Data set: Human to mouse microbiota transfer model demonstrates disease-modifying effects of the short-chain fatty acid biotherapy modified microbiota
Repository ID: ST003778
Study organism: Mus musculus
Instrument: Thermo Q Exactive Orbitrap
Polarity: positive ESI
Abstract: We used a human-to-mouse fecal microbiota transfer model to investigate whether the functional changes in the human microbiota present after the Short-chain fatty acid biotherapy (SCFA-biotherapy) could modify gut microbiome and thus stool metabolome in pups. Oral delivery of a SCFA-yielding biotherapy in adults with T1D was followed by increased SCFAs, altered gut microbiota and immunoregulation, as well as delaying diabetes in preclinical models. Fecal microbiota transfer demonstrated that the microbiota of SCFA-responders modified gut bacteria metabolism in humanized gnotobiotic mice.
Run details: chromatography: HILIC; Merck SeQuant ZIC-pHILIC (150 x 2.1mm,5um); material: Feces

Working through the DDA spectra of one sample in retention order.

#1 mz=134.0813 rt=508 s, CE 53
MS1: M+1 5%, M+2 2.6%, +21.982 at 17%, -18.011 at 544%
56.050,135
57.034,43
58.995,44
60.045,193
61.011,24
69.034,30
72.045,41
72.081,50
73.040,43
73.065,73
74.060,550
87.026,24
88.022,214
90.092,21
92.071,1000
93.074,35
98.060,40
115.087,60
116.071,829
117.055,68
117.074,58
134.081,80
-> Ion C5H12NO3+, likely [M+H]+ of C5H11NO3; structure open. Class: Carboxylic acids and derivatives. (p = 0.96).
Peak formulas, by exact mass: 134.081 C5H12NO3+ (precursor) | 117.055 C5H9O3+ (NH3 lost) | 116.071 C5H10NO2+ (H2O lost) | 98.060 C5H8NO+ (2 H2O lost) | 92.071 C3H10NO2+ (C2H2O lost) | 74.060 C3H8NO+ (C2H4O2 lost) | 73.065 C4H9O+ (CH3NO2 lost) | 72.081 C4H10N+ (CH2O3 lost) | 72.045 C3H6NO+ (C2H6O2 lost) | 60.045 C2H6NO+ (C3H6O2 lost) | 57.034 C3H5O+ (C2H7NO2 lost) | 56.050 C3H6N+ (C2H6O3 lost)
Structure candidates for C5H11NO3 [M+H]+, most likely first: N-(1,1-dihydroxypropan-2-yl)acetamide, CC(=O)NC(C)C(O)O (0.35) | N-(2,3-dihydroxypropyl)acetamide, CC(=O)NCC(O)CO (0.04) | something else (0.61)

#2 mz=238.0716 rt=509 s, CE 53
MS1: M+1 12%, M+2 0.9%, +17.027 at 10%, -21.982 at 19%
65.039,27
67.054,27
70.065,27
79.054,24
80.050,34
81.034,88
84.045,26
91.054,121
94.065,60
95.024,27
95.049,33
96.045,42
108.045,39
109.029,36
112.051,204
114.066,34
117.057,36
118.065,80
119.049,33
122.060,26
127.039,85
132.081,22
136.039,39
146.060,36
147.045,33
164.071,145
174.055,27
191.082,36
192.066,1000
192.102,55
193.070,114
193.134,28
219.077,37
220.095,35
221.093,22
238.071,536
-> Best ion formula, uncertain: C11H12NO5+. (p = 0.82).
Peak formulas, by exact mass: 238.071 C11H12NO5+ (precursor) | 192.066 C10H10NO3+ (CH2O2 lost) | 164.071 C9H10NO2+ (C2H2O3 lost) | 127.039 C6H7O3+ | 118.065 C8H8N+ | 96.045 C5H6NO+ | 94.065 C6H8N+ | 91.054 C7H7+ | 81.034 C5H5O+

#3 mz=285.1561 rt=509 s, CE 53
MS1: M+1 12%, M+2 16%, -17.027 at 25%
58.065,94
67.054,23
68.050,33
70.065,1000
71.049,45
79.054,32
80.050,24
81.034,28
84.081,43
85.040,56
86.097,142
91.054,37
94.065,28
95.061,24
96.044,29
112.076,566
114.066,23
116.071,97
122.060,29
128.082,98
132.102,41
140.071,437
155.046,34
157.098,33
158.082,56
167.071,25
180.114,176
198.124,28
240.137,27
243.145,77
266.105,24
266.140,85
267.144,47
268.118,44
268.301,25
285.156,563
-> Ion C12H21N4O4+, likely [M+H]+ of C12H20N4O4; structure open. (p = 0.77).
Peak formulas, by exact mass: 285.156 C12H21N4O4+ (precursor) | 243.145 C10H19N4O3+ (C2H2O lost) | 180.114 C9H14N3O+ | 158.082 C7H12NO3+ | 140.071 C7H10NO2+ | 132.102 C6H14NO2+ | 128.082 C5H10N3O+ | 116.071 C5H10NO2+ | 112.076 C6H10NO+ | 86.097 C5H12N+ | 85.040 C3H5N2O+ | 84.081 C5H10N+ | 71.049 C4H7O+ | 70.065 C4H8N+ | 58.065 C3H8N+

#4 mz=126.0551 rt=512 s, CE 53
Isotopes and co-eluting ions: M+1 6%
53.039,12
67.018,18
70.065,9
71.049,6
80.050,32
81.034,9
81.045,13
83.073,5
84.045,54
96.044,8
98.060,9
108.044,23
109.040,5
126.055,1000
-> The ion is C6H8NO2+. (p = 1.00).
Peak formulas, by exact mass: 126.055 C6H8NO2+ (precursor) | 108.044 C6H6NO+ (H2O lost) | 98.060 C5H8NO+ (CO lost) | 96.044 C5H6NO+ (CH2O lost) | 84.045 C4H6NO+ (C2H2O lost) | 81.034 C5H5O+ (CH3NO lost) | 80.050 C5H6N+ (CH2O2 lost) | 71.049 C4H7O+ (C2HNO lost) | 70.065 C4H8N+ (C2O2 lost) | 67.018 C4H3O+ (C2H5NO lost) | 53.039 C4H5+ (C2H3NO2 lost)

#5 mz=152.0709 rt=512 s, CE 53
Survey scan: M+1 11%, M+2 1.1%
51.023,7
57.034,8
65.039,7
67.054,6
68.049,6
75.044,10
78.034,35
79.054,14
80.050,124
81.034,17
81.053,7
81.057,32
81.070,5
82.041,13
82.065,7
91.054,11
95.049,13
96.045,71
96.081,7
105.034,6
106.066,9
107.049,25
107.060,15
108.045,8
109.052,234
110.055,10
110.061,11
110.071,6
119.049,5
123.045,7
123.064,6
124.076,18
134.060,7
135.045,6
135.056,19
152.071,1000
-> The ion is C8H10NO2+. (p = 0.99).
Peak formulas, by exact mass: 152.071 C8H10NO2+ (precursor) | 124.076 C7H10NO+ (CO lost) | 110.061 C6H8NO+ (C2H2O lost) | 109.052 C6H7NO+• | 107.049 C7H7O+ (CH3NO lost) | 96.045 C5H6NO+ (C3H4O lost) | 95.049 C6H7O+ (C2H3NO lost) | 91.054 C7H7+ (CH3NO2 lost) | 81.034 C5H5O+ (C3H5NO lost) | 80.050 C5H6N+ (C3H4O2 lost) | 79.054 C6H7+ (C2H3NO2 lost) | 78.034 C5H4N+ (C3H6O2 lost) | 75.044 C3H7O2+ (C5H3N lost)

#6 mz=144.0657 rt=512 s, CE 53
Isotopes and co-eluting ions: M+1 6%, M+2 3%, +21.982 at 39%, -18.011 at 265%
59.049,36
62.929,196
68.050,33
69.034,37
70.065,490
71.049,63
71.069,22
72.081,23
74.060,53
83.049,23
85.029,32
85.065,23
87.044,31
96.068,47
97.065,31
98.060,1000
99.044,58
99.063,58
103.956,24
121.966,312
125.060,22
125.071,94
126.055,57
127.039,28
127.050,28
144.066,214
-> The ion is C6H10NO3+. (p = 1.00).
Peak formulas, by exact mass: 144.066 C6H10NO3+ (precursor) | 126.055 C6H8NO2+ (H2O lost) | 99.044 C5H7O2+ (CH3NO lost) | 98.060 C5H8NO+ (CH2O2 lost) | 74.060 C3H8NO+ (C3H2O2 lost) | 71.049 C4H7O+ (C2H3NO2 lost) | 70.065 C4H8N+ (C2H2O3 lost)

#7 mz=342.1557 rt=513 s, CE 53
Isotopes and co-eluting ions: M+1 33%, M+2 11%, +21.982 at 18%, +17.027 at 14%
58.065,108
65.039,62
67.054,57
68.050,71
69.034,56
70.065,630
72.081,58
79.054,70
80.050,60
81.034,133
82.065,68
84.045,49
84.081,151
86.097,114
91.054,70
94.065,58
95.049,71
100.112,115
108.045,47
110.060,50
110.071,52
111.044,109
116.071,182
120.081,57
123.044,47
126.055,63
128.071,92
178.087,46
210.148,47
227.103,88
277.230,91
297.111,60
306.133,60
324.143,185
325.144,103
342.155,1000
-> Formula C16H23NO7 ([M+H]+), rings plus double bonds: 6. No structure assigned.
Peak formulas, by exact mass: 342.155 C16H24NO7+ (precursor) | 210.148 C12H20NO2+ | 178.087 C10H12NO2+ | 128.071 C6H10NO2+ | 126.055 C6H8NO2+ | 123.044 C7H7O2+ | 120.081 C8H10N+ | 116.071 C5H10NO2+ | 111.044 C6H7O2+ | 110.060 C6H8NO+ | 108.045 C6H6NO+ | 100.112 C6H14N+ | 95.049 C6H7O+ | 94.065 C6H8N+ | 91.054 C7H7+ | 86.097 C5H12N+ | 84.081 C5H10N+ | 84.045 C4H6NO+ | 82.065 C5H8N+ | 81.034 C5H5O+ | 80.050 C5H6N+ | 79.054 C6H7+ | 72.081 C4H10N+ | 70.065 C4H8N+ | 69.034 C4H5O+ | 68.050 C4H6N+ | 67.054 C5H7+ | 65.039 C5H5+ | 58.065 C3H8N+

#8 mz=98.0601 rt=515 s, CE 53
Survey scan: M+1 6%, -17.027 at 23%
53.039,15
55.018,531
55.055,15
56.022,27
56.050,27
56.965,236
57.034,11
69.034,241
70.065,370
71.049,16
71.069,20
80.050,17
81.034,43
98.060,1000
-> The ion is C5H8NO+. (p = 0.99) Co-elutes with 6, which gives this ion as a fragment: possibly formed in the source.
Peak formulas, by exact mass: 98.060 C5H8NO+ (precursor) | 81.034 C5H5O+ (NH3 lost) | 70.065 C4H8N+ (CO lost) | 69.034 C4H5O+ (CH3N lost) | 56.050 C3H6N+ (C2H2O lost) | 55.018 C3H3O+ (C2H5N lost)

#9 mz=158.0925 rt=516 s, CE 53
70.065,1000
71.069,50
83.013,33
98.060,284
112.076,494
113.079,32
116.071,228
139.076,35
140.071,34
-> Ion C6H12N3O2+, likely [M+H]+ of C6H11N3O2; structure open. (p = 0.95).
Peak formulas, by exact mass: 116.071 C5H10NO2+ (CH2N2 lost) | 98.060 C5H8NO+ (CH4N2O lost) | 70.065 C4H8N+ (C2H4N2O2 lost)

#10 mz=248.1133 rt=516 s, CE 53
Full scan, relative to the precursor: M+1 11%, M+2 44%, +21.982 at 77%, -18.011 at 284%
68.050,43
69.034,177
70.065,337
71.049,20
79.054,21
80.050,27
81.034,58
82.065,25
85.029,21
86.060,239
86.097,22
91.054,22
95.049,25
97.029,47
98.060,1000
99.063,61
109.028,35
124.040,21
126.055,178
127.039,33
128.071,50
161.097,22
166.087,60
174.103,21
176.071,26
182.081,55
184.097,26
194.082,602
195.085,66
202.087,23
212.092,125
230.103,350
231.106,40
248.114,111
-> Ion C10H18NO6+, likely [M+H]+ of C10H17NO6; structure open. (p = 0.88).
Peak formulas, by exact mass: 248.114 C10H18NO6+ (precursor) | 230.103 C10H16NO5+ (H2O lost) | 212.092 C10H14NO4+ (2 H2O lost) | 194.082 C10H12NO3+ (3 H2O lost) | 182.081 C9H12NO3+ (CH6O3 lost) | 166.087 C9H12NO2+ (CH6O4 lost) | 128.071 C6H10NO2+ | 126.055 C6H8NO2+ | 98.060 C5H8NO+ | 97.029 C5H5O2+ | 86.060 C4H8NO+ | 81.034 C5H5O+ | 70.065 C4H8N+ | 69.034 C4H5O+ | 68.050 C4H6N+
Structure candidates for C10H17NO6 [M+H]+, most likely first: 1-[(2,3,4,5-tetrahydroxyoxan-2-yl)methyl]pyrrolidin-2-one, O=C1CCCN1CC1(O)OCC(O)C(O)C1O (0.24) | O=C1CCCN1CC1(O)OC(CO)C(O)C1O (in silico) (0.09) | something else (0.67)

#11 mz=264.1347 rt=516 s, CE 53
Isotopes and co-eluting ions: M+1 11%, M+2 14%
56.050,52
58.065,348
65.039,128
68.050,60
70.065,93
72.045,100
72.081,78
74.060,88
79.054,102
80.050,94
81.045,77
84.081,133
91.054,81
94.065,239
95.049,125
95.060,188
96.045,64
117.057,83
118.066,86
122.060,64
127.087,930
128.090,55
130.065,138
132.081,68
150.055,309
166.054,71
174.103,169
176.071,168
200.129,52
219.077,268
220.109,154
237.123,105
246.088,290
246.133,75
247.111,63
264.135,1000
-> Best ion formula, uncertain: C13H18N3O3+. (p = 0.52).
Peak formulas, by exact mass: 264.135 C13H18N3O3+ (precursor) | 237.123 C12H17N2O3+ (HCN lost) | 220.109 C11H14N3O2+ (C2H4O lost) | 219.077 C11H11N2O3+ (C2H7N lost) | 176.071 C10H10NO2+ (C3H8N2O lost) | 174.103 C10H12N3+ (C3H6O3 lost) | 150.055 C8H8NO2+ | 132.081 C9H10N+ | 130.065 C9H8N+ | 127.087 C6H11N2O+ | 122.060 C7H8NO+ | 118.066 C8H8N+ | 96.045 C5H6NO+ | 95.060 C5H7N2+ | 95.049 C6H7O+ | 94.065 C6H8N+ | 91.054 C7H7+ | 84.081 C5H10N+ | 81.045 C4H5N2+ | 80.050 C5H6N+ | 79.054 C6H7+ | 74.060 C3H8NO+ | 72.081 C4H10N+ | 72.045 C3H6NO+ | 70.065 C4H8N+ | 68.050 C4H6N+ | 65.039 C5H5+ | 58.065 C3H8N+ | 56.050 C3H6N+

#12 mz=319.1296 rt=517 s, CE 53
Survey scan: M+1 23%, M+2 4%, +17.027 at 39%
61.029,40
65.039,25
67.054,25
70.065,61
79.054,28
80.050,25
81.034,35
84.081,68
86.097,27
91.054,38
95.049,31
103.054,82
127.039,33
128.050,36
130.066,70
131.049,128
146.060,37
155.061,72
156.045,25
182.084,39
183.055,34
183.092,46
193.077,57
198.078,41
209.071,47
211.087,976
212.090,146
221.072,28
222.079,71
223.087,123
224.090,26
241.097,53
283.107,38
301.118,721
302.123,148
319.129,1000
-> Ion C16H19N2O5+, likely [M+H]+ of C16H18N2O5; structure open. (p = 0.76).
Peak formulas, by exact mass: 319.129 C16H19N2O5+ (precursor) | 301.118 C16H17N2O4+ (H2O lost) | 241.097 C14H13N2O2+ (C2H6O3 lost) | 223.087 C14H11N2O+ (C2H8O4 lost) | 211.087 C13H11N2O+ | 209.071 C13H9N2O+ | 193.077 C13H9N2+ | 183.092 C12H11N2+ | 155.061 C10H7N2+ | 131.049 C9H7O+ | 130.066 C9H8N+ | 103.054 C8H7+ | 84.081 C5H10N+ | 70.065 C4H8N+ | 61.029 C2H5O2+
Structure candidates for C16H18N2O5 [M+H]+, most likely first: 1-(9H-pyrido[3,4-b]indol-1-yl)pentane-1,2,3,4,5-pentol, OCC(O)C(O)C(O)C(O)c1nccc2c1[nH]c1ccccc12 (in silico) (0.11) | OCc1cc2c([nH]c3ccccc32)c(C(O)C(O)C(O)CO)n1 (0.06) | 1-(1H-perimidin-2-yl)pentane-1,2,3,4,5-pentol, OCC(O)C(O)C(O)C(O)C1=Nc2cccc3cccc(c23)N1 (0.04) | something else (0.79)
